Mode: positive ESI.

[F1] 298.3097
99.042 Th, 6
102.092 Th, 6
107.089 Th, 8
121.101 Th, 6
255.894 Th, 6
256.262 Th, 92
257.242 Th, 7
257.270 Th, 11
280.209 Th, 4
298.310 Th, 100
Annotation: Main product ions: 256.262 C16H34NO+, 102.092 C5H12NO+. Likely formula C19H39NO ([M+H]+, ion C19H40NO+). It comes off at 7.9 min.
Candidates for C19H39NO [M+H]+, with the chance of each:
Hexadecanoic acid propylamide, CCCCCCCCCCCCCCCC(=O)NCCC 27%
not listed 73%

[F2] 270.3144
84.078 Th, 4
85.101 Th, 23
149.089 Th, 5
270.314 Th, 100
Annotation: Ion formula C18H40N+; adduct and structure open. Class: Organonitrogen compounds. It comes off at 8.2 min.

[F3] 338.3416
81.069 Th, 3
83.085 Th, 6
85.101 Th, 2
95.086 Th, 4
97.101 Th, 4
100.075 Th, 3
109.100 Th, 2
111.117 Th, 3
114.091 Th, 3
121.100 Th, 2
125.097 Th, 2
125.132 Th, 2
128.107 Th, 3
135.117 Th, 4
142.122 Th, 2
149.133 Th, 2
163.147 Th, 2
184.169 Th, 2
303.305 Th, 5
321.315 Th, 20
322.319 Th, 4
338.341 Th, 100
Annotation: Neutral losses: H3N (ammonia) to 321.315. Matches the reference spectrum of FA 22:1 amide: C22H43NO, ion [M+H]+. Belongs to fatty acid amide. It comes off at 8.4 min.

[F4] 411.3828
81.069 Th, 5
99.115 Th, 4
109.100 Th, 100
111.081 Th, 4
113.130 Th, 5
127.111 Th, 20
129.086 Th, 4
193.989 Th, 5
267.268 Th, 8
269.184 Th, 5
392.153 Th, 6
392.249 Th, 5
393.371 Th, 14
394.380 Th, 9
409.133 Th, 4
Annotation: Main product ions: 393.371 C26H49O2+, 267.268 C18H35O+, 127.111 C8H15O+, 109.100 C8H13+. Ion formula C26H51O3+; adduct and structure open. It comes off at 8.4 min.

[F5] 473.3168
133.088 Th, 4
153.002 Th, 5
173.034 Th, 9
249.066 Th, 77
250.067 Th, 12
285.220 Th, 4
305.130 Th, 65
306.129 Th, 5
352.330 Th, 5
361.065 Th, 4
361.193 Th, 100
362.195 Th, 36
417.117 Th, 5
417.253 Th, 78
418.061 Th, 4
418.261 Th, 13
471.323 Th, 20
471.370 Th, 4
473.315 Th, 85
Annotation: Main product ions: 417.253 C25H38O3P+, 361.193 C21H30O3P+, 305.130 C17H22O3P+, 249.066 C13H14O3P+. Likely formula C29H45O3P ([M+H]+, ion C29H46O3P+). Class: Benzene and substituted derivatives. It comes off at 8.4 min.
Candidates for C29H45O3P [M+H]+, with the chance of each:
CC(C)(C)c1ccc(OP(C)(=O)Oc2ccc(C(C)(C)C)cc2C(C)(C)C)c(C(C)(C)C)c1 25%
bis(2,4-ditert-butylphenyl) methyl phosphite, COP(Oc1ccc(C(C)(C)C)cc1C(C)(C)C)Oc1ccc(C(C)(C)C)cc1C(C)(C)C 14%
Cc1cc(C(C)(C)C)c(OP(O)Oc2ccc(C(C)(C)C)cc2C(C)(C)C)c(C(C)(C)C)c1 11%
not listed 50%

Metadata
Organism: Homo sapiens
Instrument: maXis
Study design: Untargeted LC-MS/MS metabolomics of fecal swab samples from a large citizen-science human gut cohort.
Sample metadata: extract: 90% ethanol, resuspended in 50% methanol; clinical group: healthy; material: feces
Study: AmericanGut3K dataset
Keywords: Fecal
